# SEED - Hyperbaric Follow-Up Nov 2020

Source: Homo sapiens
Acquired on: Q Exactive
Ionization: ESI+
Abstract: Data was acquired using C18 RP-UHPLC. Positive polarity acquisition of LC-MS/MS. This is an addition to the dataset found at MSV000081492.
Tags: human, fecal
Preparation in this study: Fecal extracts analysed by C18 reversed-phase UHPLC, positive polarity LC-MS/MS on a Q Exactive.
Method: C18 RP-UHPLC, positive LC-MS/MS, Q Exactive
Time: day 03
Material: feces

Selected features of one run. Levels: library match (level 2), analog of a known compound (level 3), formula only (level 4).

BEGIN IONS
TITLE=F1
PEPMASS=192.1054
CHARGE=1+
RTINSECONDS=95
53.970 40
61.011 291 C2H5S+
69.071 968 C5H9+
71.906 49
73.065 136 C4H9O+
87.027 75 C4H7S+
97.065 200 C6H9O+
115.076 599 C6H11O2+
146.060 65
175.079 999 C8H15O2S+
END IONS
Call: The ion is C8H18NO2S+.

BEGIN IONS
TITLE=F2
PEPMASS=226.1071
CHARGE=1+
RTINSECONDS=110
55.019 51 C3H3O+
69.071 206 C5H9+
84.045 351 C4H6NO+
97.065 128 C6H9O+
102.056 120 C4H8NO2+
130.050 999 C5H8NO3+
226.108 36 C11H16NO4+ precursor
END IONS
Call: The ion is C11H16NO4+. Class: Carboxylic acids and derivatives.

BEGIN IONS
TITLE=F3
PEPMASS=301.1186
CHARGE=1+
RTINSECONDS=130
53.024 47
53.964 43
72.082 48 C4H10N+
77.963 46
77.967 47
86.097 110
200.070 278 C12H10NO2+
217.097 498 C12H13N2O2+
231.113 75 C13H15N2O2+
241.097 201 C14H13N2O2+
242.082 99 C14H12NO3+
259.108 999 C14H15N2O3+
283.108 376 C16H15N2O3+
301.118 677 C16H17N2O4+ precursor
END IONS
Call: Likely formula C16H16N2O4 ([M+H]+, ion C16H17N2O4+). Class: Benzene and substituted derivatives.
Candidates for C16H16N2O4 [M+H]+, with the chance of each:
CC(=O)Nc1ccc(O)c(-c2cc(NC(C)=O)ccc2O)c1 (27%)
CC(=O)Nc1cc(-c2ccc(O)c(NC(C)=O)c2)ccc1O (15%)
CC(=O)c1ccc(O)c(-c2cc(C(C)=O)c(N)c(N)c2O)c1 (5%)
something else (53%)

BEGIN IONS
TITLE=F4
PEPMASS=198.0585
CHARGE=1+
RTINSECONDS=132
108.045 983 C6H6NO+
109.053 238 C6H7NO+•
150.055 51 C8H8NO2+
151.063 102 C8H9NO2+•
156.048 999 C7H10NOS+
198.058 255 C9H12NO2S+ precursor
END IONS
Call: The ion is C9H12NO2S+. Class: Phenols.

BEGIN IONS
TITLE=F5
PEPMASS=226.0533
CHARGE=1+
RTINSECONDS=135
108.045 114 C6H6NO+
140.017 547 C6H6NOS+
149.006 83 C8H5OS+
152.070 33
166.032 999 C8H8NOS+
167.017 82 C8H7O2S+
182.027 48 C8H8NO2S+
208.043 397 C10H10NO2S+
226.053 381 C10H12NO3S+ precursor
END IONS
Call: Likely formula C10H11NO3S ([M+H]+, ion C10H12NO3S+).

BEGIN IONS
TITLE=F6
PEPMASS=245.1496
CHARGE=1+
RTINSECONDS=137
71.086 72 C5H11+ (piece *CCCCC)
83.061 109 C4H7N2+
84.045 225 C4H6NO+
86.097 56
99.081 45 C6H11O+ (piece *C(=O)CCCCC)
101.072 46 C4H9N2O+
116.107 120 C6H14NO+ (piece *NC(=O)CCCCC)
129.066 308 C5H9N2O2+
130.050 999 C5H8NO3+ (piece *C(CCC(N)=O)C(=O)O)
147.077 329 C5H11N2O3+ (piece *NC(CCC(N)=O)C(=O)O)
END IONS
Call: C11H20N2O4, [M+H]+, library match (level 2). SMILES N(C(=O)CCCCC)C(CCC(N)=O)C(=O)O Stereochemistry is not determined.

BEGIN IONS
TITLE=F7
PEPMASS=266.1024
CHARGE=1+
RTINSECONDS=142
84.045 329 C4H6NO+
91.055 353 C7H7+ benzyl/tropylium
102.056 180 C4H8NO2+
130.050 999 C5H8NO3+
148.061 337 C5H10NO4+ (piece *NC(CCC(=O)O)C(=O)O)
END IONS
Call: N-Phenylacetylglutamic acid, C13H15NO5, [M+H]+, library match (level 2). SMILES O=C(O)CCC(NC(=O)Cc1ccccc1)C(=O)O Isomers are not excluded. Class: Organic acids and derivatives / Carboxylic acids and derivatives.

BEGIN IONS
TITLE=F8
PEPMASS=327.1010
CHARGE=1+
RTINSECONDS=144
140.016 491 C6H6NOS+
144.066 153 C6H10NO3+
166.033 296 C8H8NOS+
176.039 141 C6H10NO3S+
182.027 486 C8H8NO2S+
184.900 55
194.027 63 C9H8NO2S+
208.043 999 C10H10NO2S+
210.047 59
268.066 94
279.182 56
285.090 380 C12H17N2O4S+
295.076 64 C13H15N2O4S+
295.682 53
END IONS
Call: Likely formula C14H18N2O5S ([M+H]+, ion C14H19N2O5S+). Class: Carboxylic acids and derivatives.
Candidates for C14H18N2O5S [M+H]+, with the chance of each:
COC(=O)C(CSc1cc(NC(C)=O)ccc1O)NC(C)=O (in silico) (22%)
something else (78%)

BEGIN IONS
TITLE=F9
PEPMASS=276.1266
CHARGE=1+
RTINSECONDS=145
83.046 54
91.055 85 C7H7+
93.071 210 C7H9+
117.071 166 C9H9+
121.065 163 C8H9O+
135.081 745 C9H11O+
145.065 75 C10H9O+
153.092 170 C9H13O2+
163.076 999 C10H11O2+
181.086 750 C10H13O3+
199.096 421 C10H15O4+
225.882 69
259.100 511 C12H19O4S+
276.127 101 C12H22NO4S+ precursor
END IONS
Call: Likely formula C12H18O4S ([M+NH4]+, ion C12H22NO4S+).

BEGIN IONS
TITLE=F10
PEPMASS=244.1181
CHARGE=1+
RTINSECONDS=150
54.074 31
69.071 270 C5H9+
84.045 332 C4H6NO+
102.055 269 C4H8NO2+
130.050 999 C5H8NO3+
148.061 429 C5H10NO4+
184.026 32
224.955 32
224.977 31
244.118 74 C11H18NO5+ precursor
END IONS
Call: Likely formula C11H17NO5 ([M+H]+, ion C11H18NO5+). Class: Carboxylic acids and derivatives.

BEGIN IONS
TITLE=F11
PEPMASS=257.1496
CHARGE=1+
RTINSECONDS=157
55.055 70 C4H7+
83.061 63 C4H7N2+
83.086 143 C6H11+
84.045 197 C4H6NO+
101.072 100 C4H9N2O+
111.081 164 C7H11O+
128.107 100 C7H14NO+
129.066 280 C5H9N2O2+
130.050 999 C5H8NO3+
147.077 387 C5H11N2O3+
240.124 191 C12H18NO4+
257.150 374 C12H21N2O4+ precursor
END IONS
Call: Likely formula C12H20N2O4 ([M+H]+, ion C12H21N2O4+). Class: Carboxylic acids and derivatives.
Candidates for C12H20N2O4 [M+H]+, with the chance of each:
N(2)-[(2E)-3-methylhex-2-enoyl]-glutamine, CCCC(C)=CC(=O)NC(CCC(N)=O)C(=O)O (17%)
5-amino-2-(hept-2-enoylamino)-5-oxopentanoic acid, CCCCC=CC(=O)NC(CCC(N)=O)C(=O)O (in silico) (6%)
something else (77%)

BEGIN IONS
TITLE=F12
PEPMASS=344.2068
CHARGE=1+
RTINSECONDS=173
60.082 186 C3H10N+
85.029 691 C4H5O2+
86.097 152 C5H12N+
91.055 72 C7H7+
95.086 82 C7H11+
119.086 610 C9H11+
137.096 398 C9H13O+
144.102 79 C7H14NO2+
147.080 455 C10H11O+
165.091 338 C10H13O2+
183.102 86 C10H15O3+
199.180 74
267.123 80 C14H19O5+
344.207 999 C17H30NO6+ precursor
END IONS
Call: Level 3: CAR 10:2;O2 | C17H29NO6 | [M+H]+. Only the carbons, unsaturation and extra oxygens of the chain are known.

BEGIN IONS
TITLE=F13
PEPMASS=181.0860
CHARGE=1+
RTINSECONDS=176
67.055 75 C5H7+
79.055 105 C6H7+
91.055 84 C7H7+
93.070 402 C7H9+
107.049 84 C7H7O+
107.086 127 C8H11+
111.044 108 C6H7O2+
117.070 223 C9H9+
125.060 81 C7H9O2+
135.081 985 C9H11O+
139.076 119 C8H11O2+
153.091 999 C9H13O2+
163.075 96 C10H11O2+
181.086 671 C10H13O3+ precursor
END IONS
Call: The ion is C10H13O3+.

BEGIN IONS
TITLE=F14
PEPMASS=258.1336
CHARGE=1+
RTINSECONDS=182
55.055 284 C4H7+
69.071 79 C5H9+
83.086 430 C6H11+
84.045 311 C4H6NO+
92.022 42
102.055 202 C4H8NO2+
111.081 186 C7H11O+
111.884 36
112.145 37
130.050 897 C5H8NO3+
148.060 999 C5H10NO4+
212.129 116 C11H18NO3+
221.853 42
258.133 846 C12H20NO5+ precursor
END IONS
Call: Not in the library, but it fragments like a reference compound (CCCCC=CC(=O)NC(CCC(N)=O)C(=O)O) offset by +0.9840 = +O -HN. That gives C12H19NO5 ([M+H]+). Suggests NH replaced by O (such as amide to acid). The link is tentative.

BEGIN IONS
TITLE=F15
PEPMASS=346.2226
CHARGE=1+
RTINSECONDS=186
60.082 234 C3H10N+
81.070 44 C6H9+
85.029 999 C4H5O2+
93.071 36
121.102 169 C9H13+
136.022 34
139.112 354 C9H15O+
144.102 78 C7H14NO2+
185.117 225 C10H17O3+
201.854 39
203.128 453 C10H19O4+
241.144 55 C13H21O4+
287.149 113
346.222 944 C17H32NO6+ precursor
END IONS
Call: Lipid: CAR 10:1;O2 (C17H31NO6, [M+H]+).

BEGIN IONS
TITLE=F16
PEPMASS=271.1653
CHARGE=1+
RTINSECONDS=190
55.055 77 C4H7+
83.061 103 C4H7N2+
83.086 45 C6H11+
84.045 310 C4H6NO+
97.102 193 C7H13+
101.071 147 C4H9N2O+
125.096 310 C8H13O+
129.066 323 C5H9N2O2+
130.050 999 C5H8NO3+
142.123 122 C8H16NO+
147.076 419 C5H11N2O3+
243.280 36
254.139 76 C13H20NO4+
271.164 221 C13H23N2O4+ precursor
END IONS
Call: Lipid FA 8:1 amide of glutamine (C13H22N2O4, [M+H]+), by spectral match. The chain is known only by its carbons and double bonds. (N-acyl amide)

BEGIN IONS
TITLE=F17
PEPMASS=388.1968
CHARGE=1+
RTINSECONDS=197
76.008 53
85.029 91 C4H5O2+
111.045 404 C6H7O2+
141.018 479 C6H5O4+
151.076 103 C9H11O2+
153.091 999 C9H13O2+
195.138 960 C12H19O2+
285.805 79
END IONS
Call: Likely formula C18H26O8 ([M+NH4]+, ion C18H30NO8+).
Candidates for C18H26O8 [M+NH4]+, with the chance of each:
CC(C)c1cc(O)cc(C(C)C)c1OC1OC(C(=O)O)C(O)C(O)C1O (in silico) (9%)
CC(C)c1cc(OC2OC(C(=O)O)C(O)C(O)C2O)cc(C(C)C)c1O (8%)
something else (83%)

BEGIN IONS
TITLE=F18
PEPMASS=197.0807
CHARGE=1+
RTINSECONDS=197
81.070 61 C6H9+
95.086 138 C7H11+
109.065 60 C7H9O+
123.042 72
123.081 138 C8H11O+
137.060 93 C8H9O2+
137.097 142
139.076 128 C8H11O2+
151.076 428 C9H11O2+
154.062 440 C8H10O3+•
169.086 279 C9H13O3+
179.071 82 C10H11O3+
182.058 185 C9H10O4+•
197.081 999 C10H13O4+ precursor
END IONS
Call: Likely formula C10H12O4 ([M+H]+, ion C10H13O4+).
Candidates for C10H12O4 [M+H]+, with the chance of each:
2,6-dimethoxy-3,5-dimethylcyclohexa-2,5-diene-1,4-dione, COC1=C(C)C(=O)C(C)=C(OC)C1=O (7%)
Aurantiogliocladin, COC1=C(OC)C(=O)C(C)=C(C)C1=O (5%)
4,5-dimethoxy-3,6-dimethylcyclohexa-3,5-diene-1,2-dione, COC1=C(C)C(=O)C(=O)C(C)=C1OC (4%)
something else (84%)

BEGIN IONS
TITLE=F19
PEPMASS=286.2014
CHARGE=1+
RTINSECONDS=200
60.082 128 C3H10N+
85.029 999 C4H5O2+
97.102 70 C7H13+
125.096 36
227.128 137 C12H19O4+
286.201 436 C15H28NO4+ precursor
END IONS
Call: The ion is C15H28NO4+. Class: Fatty Acyls.

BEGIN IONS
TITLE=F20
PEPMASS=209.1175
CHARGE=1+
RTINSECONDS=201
67.055 211 C5H7+
95.049 188 C6H7O+
107.050 267 C7H7O+
109.065 260 C7H9O+
121.102 285 C9H13+
131.086 320 C10H11+
135.117 189 C10H15+
145.101 519 C11H13+
149.096 738 C10H13O+
151.076 185 C9H11O2+
163.112 720 C11H15O+
173.096 421 C12H13O+
191.107 999 C12H15O2+
209.117 679 C12H17O3+ precursor
END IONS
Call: The ion is C12H17O3+.

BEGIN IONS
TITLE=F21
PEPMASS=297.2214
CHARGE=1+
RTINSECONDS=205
105.070 88 C8H9+
157.101 93 C12H13+
159.117 140 C12H15+
169.101 146 C13H13+
171.117 111 C13H15+
197.133 137 C15H17+
215.144 290 C15H19O+
223.147 91
229.158 111 C16H21O+
237.164 107 C18H21+
241.160 90 C17H21O+
269.226 199 C20H29+
279.210 401 C21H27+
297.221 999 C21H29O+ precursor
END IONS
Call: The ion is C21H29O+. Class: Steroids and steroid derivatives.

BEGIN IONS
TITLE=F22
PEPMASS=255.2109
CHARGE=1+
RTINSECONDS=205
81.070 60 C6H9+
93.070 50 C7H9+
105.070 59 C8H9+
107.086 50 C8H11+
121.101 49 C9H13+
131.086 42 C10H11+
133.101 60 C10H13+
145.101 100 C11H13+
147.117 149 C11H15+
159.117 132 C12H15+
161.132 62 C12H17+
173.133 184 C13H17+
199.149 59 C15H19+
255.211 999 C19H27+ precursor
END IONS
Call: The ion is C19H27+. Class: Steroids and steroid derivatives.
Candidates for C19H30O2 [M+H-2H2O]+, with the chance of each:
CC12C=CCC1C1C(O)CC3CC(O)CCC3(C)C1CC2 (10%)
something else (90%)

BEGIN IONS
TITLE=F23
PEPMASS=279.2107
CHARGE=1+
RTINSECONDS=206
91.889 72
145.101 80 C11H13+
149.023 326
169.102 354 C13H13+
171.117 107 C13H15+
183.118 72 C14H15+
195.118 52 C15H15+
197.132 310 C15H17+
209.132 54 C16H17+
211.149 108 C16H19+
223.149 113 C17H19+
225.166 58
237.164 115 C18H21+
279.211 999 C21H27+ precursor
END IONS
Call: The ion is C21H27+.

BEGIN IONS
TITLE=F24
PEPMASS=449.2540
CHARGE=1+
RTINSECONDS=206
91.885 58
91.890 115
115.113 57
141.019 68 C6H5O4+
145.101 149 C11H13+
147.117 214 C11H15+
159.117 77 C12H15+
161.133 82 C12H17+
173.132 69
213.164 80 C16H21+
232.203 61
253.196 76 C19H25+
255.211 999 C19H27+
379.254 64
END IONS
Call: The ion is C25H37O7+. Class: Steroids and steroid derivatives.
Candidates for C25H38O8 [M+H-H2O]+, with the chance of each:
Androsterone glucuronide, CC12CCC3C(CCC4CC(OC5OC(C(=O)O)C(O)C(O)C5O)CCC43C)C1CCC2=O (30%)
5alpha-dihydrotestosterone 17-O-(beta-glucuronate), CC12CCC(=O)CC1CCC1C2CCC2(C)C(OC3OC(C(=O)O)C(O)C(O)C3O)CCC12 (12%)
something else (58%)

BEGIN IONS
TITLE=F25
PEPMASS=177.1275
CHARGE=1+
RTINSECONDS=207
107.050 331 C7H7O+
119.086 36
121.065 43 C8H9O+
128.951 58
131.086 45 C10H11+
135.081 289 C9H11O+
149.096 999 C10H13O+
159.117 51 C12H15+
177.128 165 C12H17O+ precursor
END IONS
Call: The ion is C12H17O+.

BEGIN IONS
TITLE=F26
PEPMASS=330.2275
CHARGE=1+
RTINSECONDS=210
59.050 37
60.082 179 C3H10N+
67.055 240 C5H7+
85.029 243 C4H5O2+
109.102 999 C8H13+
127.112 445 C8H15O+
144.102 41 C7H14NO2+
271.154 76 C14H23O5+
330.228 853 C17H32NO5+ precursor
END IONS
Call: Likely formula C17H31NO5 ([M+H]+, ion C17H32NO5+).

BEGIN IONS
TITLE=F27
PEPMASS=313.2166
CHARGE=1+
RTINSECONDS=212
107.086 109 C8H11+
143.086 111 C11H11+
156.077 90
157.101 122 C12H13+
159.117 113 C12H15+
169.101 120 C13H13+
171.117 94 C13H15+
253.195 169 C19H25+
254.203 148 C19H26+•
267.211 99 C20H27+
277.196 152 C21H25+
283.206 103 C20H27O+
295.206 418 C21H27O+
313.217 999 C21H29O2+ precursor
END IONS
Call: The ion is C21H29O2+.

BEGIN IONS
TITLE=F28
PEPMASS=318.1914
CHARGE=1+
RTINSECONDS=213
52.997 56
55.967 61
97.066 426 C6H9O+
99.045 999 C5H7O2+
101.060 138 C5H9O2+
109.066 77 C7H9O+
115.076 199 C6H11O2+
123.081 75 C8H11O+
139.841 63
157.086 215 C8H13O3+
166.871 67
208.960 67
318.190 109 C15H28NO6+ precursor
END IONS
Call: Likely formula C15H24O6 ([M+NH4]+, ion C15H28NO6+).

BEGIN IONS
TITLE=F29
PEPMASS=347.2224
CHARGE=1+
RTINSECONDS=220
81.071 109 C6H9+
93.070 111 C7H9+
119.086 106 C9H11+
121.065 110 C8H9O+
147.117 146 C11H15+
149.132 344 C11H17+
223.148 96
225.164 164 C17H21+
243.174 158 C17H23O+
269.191 129 C19H25O+
293.191 122 C21H25O+
311.202 187 C21H27O2+
329.211 553 C21H29O3+
347.222 999 C21H31O4+ precursor
END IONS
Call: Likely formula C21H30O4 ([M+H]+, ion C21H31O4+). Class: Steroids and steroid derivatives.
Candidates, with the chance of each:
Tetrahydrocortisone, CC12CCC(O)CC1CCC1C2C(=O)CC2(C)C1CCC2(O)C(=O)CO as [M+H-H2O]+ (19%)
CC12CCCC=C1CCC1C2C(=O)CC2(C)C1CCC2(O)C(=O)CO as [M+H]+ (9%)
21-hydroxy-5beta-pregnane-3,11,20-trione, CC12CC(=O)C3C(CCC4CC(=O)CCC43C)C1CCC2C(=O)CO as [M+H]+ (6%)
something else (66%)

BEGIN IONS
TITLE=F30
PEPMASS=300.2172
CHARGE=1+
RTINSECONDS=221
60.082 98 C3H10N+
69.071 91 C5H9+
85.029 999 C4H5O2+
111.117 110 C8H15+
139.112 180 C9H15O+
241.143 198
300.218 460 C16H30NO4+ precursor
END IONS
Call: CAR 9:1, C16H29NO4, [M+H]+; acylcarnitine by its class-specific fragments. The chain is known only by its carbons and double bonds.
